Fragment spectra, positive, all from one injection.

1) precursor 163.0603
strong (>30%): 89.0604 [C4H9O2+ (loss of C2H2O3)] 85.0291 [C4H5O2+ (loss of C2H6O3)] 57.0708 [C4H9+ (loss of C2H2O5)] 151.9770 145.0078 133.9664 132.9586
medium (5-30%): 55.0552 [C4H7+ (loss of C2H4O5)] 107.0708 [C4H11O3+ (loss of C2O2)] 101.0966 115.9559 121.0653 90.9483 69.0344 [C4H5O+ (loss of C2H6O4)] 151.0184 97.0290 [C5H5O2+ (loss of CH6O3)] 61.0294 [C2H5O2+ (loss of C4H6O3)] 127.0393 [C6H7O3+ (loss of 2 H2O)]
Result: Composition C6H11O5+; not identified further. RT 17 s.

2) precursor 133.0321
strong (>30%): 87.0269 [C4H7S+ (loss of CH2O2)] 73.0656 [C4H9O+ (loss of COS)] 133.0321 [C5H9O2S+ precursor] 105.0703 61.0115 [C2H5S+ (loss of C3H4O2)] 74.0244 59.0501 [C3H7O+ (loss of C2H2OS)]
medium (5-30%): 88.0399 72.9379 87.0559 85.0291 [C4H5O2+ (loss of CH4S)] 53.9400 96.9381 57.0344 [C3H5O+ (loss of C2H4OS)] 70.9426 115.9645 75.0448 [C3H7O2+ (loss of C2H2S)] 88.9530
Result: Composition C5H9O2S+; not identified further. Another ion of the same compound would help confirm this. RT 69 s.

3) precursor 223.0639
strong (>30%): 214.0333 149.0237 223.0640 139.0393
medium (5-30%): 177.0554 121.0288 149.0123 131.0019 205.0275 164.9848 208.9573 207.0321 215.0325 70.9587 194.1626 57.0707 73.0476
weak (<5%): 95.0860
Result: No confident match or formula. RT 316 s.

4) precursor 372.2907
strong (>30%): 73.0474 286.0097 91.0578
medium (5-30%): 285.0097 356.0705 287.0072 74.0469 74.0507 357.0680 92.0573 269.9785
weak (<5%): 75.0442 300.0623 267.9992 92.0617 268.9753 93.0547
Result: Unassigned. RT 222 s.

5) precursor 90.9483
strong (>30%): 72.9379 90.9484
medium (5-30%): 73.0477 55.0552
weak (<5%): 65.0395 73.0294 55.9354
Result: Unassigned. RT 58 s.

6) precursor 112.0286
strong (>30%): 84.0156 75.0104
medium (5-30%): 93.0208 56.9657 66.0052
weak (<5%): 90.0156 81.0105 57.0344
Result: No annotation. RT 20 s.

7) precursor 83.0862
strong (>30%): 55.0552 [C4H7+ (loss of C2H4)]
medium (5-30%): 83.0862 [C6H11+ precursor] 53.0396 [C4H5+ (loss of C2H6)]
weak (<5%): 55.0187
Result: Composition C6H11+; not identified further. RT 210 s.

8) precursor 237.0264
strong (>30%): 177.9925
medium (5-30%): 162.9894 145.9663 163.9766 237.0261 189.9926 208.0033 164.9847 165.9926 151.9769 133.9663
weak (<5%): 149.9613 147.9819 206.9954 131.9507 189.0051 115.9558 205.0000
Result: Unknown. RT 11 s.

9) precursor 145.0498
strong (>30%): 85.0291 [C4H5O2+ (loss of C2H4O2)] 69.0343 [C4H5O+ (loss of C2H4O3)]
medium (5-30%): 97.0290 [C5H5O2+ (loss of CH4O2)] 89.0604 [C4H9O2+ (loss of C2O2)] 57.0344 [C3H5O+ (loss of C3H4O3)] 61.0293 [C2H5O2+ (loss of C4H4O2)] 81.0706 71.0499 [C4H7O+ (loss of C2H2O3)] 99.0446 [C5H7O2+ (loss of CH2O2)] 81.0342 [C5H5O+ (loss of CH2O2 + H2O)] 109.0289 [C6H5O2+ (loss of 2 H2O)] 57.0708 [C4H9+ (loss of C2O4)] 127.0394 [C6H7O3+ (loss of H2O)] 99.0810 103.0760 127.0757 55.0188 [C3H3O+ (loss of C3H6O3)] 127.1121
Result: Level 3: related to the [M+H]+ ion of 1,6-anhydro-b-glucose, OC1C2COC(O2)C(O)C1O, with -H2O (-18.0106 Da). 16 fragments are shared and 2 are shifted. That gives C6H9O4+. The scaffold is a hypothesis. RT 9 s.

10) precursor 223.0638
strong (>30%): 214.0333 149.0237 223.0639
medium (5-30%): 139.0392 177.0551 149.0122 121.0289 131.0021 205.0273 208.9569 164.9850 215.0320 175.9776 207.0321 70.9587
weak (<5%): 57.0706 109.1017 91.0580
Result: Unassigned. RT 300 s.

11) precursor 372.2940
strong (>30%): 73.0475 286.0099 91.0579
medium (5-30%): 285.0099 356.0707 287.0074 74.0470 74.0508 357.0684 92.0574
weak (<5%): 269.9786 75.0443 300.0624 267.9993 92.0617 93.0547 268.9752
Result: No confident match or formula. RT 340 s.

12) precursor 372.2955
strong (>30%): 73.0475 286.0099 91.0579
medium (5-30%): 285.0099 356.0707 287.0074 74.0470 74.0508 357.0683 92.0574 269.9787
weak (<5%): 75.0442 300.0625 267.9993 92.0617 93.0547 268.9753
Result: Not annotated. RT 274 s.

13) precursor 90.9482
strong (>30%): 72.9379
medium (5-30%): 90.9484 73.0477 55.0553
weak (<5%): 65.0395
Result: Not annotated. RT 90 s.

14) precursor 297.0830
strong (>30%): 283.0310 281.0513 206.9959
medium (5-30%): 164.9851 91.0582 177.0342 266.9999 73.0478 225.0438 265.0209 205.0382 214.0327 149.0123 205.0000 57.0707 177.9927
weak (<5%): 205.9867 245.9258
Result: Not annotated. RT 65 s.

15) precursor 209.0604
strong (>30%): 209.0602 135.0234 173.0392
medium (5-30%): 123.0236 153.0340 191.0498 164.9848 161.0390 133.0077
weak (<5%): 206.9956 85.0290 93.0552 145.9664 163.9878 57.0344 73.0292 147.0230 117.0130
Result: Level 4: C14H9O2+. RT 6 s.

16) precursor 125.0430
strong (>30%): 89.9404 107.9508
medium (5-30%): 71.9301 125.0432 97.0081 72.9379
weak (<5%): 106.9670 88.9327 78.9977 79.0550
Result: No annotation. RT 121 s.

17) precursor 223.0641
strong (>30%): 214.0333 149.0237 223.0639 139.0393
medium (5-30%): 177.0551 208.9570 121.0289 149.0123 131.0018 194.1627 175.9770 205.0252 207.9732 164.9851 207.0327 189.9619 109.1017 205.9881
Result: Unassigned. RT 349 s.

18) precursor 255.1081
strong (>30%): 85.0291 [C4H5O2+ (loss of C5H14O6)] 93.0552 [C3H9O3+ (loss of C6H10O5)] 57.0344 [C3H5O+ (loss of C6H14O7)] 75.0449 [C3H7O2+ (loss of C6H12O6)]
medium (5-30%): 127.0394 [C6H7O3+ (loss of C3H12O5)] 97.0290 [C5H5O2+ (loss of C4H14O6)] 145.0499 [C6H9O4+ (loss of C3H10O4)] 164.9851 109.0289 [C6H5O2+ (loss of C3H14O6)] 73.0292 [C3H5O2+ (loss of C6H14O6)] 69.0343 [C4H5O+ (loss of C5H14O7)] 206.9957 97.1018 [C7H13+ (loss of C2H6O8)] 69.0707 [C5H9+ (loss of C4H10O8)] 57.0709 [C4H9+ (loss of C5H10O8)] 163.0269 91.0394 [C3H7O3+ (loss of C6H12O5)] 61.0294 [C2H5O2+ (loss of C7H14O6)]
Result: Ion C9H19O8+, likely [M+H]+ of C9H18O8; structure open. RT 17 s.
Structure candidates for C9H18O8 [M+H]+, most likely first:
- 30% OCC(O)COC1OC(CO)C(O)C(O)C1O
- 23% 2-(alpha-galactosyl)glycerol, OCC(CO)OC1OC(CO)C(O)C(O)C1O
- 5% OCC(CO)OC1(O)COC(CO)C(O)C1O
- 42% none of these

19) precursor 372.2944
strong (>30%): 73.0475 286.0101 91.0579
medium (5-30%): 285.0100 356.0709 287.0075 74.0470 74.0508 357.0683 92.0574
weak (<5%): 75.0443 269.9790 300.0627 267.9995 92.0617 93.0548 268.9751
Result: Unknown. RT 311 s.

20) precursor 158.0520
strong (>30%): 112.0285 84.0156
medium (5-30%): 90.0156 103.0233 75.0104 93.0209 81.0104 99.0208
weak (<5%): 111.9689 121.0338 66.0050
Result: Unassigned. RT 22 s.

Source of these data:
Organism or sample type: Mus musculus
Instrument: Q-Exactive
Study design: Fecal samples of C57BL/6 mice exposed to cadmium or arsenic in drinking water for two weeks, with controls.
Sample: material: feces; method: nanoLC Q-Exactive positive DDA; strain: C57BL/6; medium: drinking water; time: 2 weeks exposure
Data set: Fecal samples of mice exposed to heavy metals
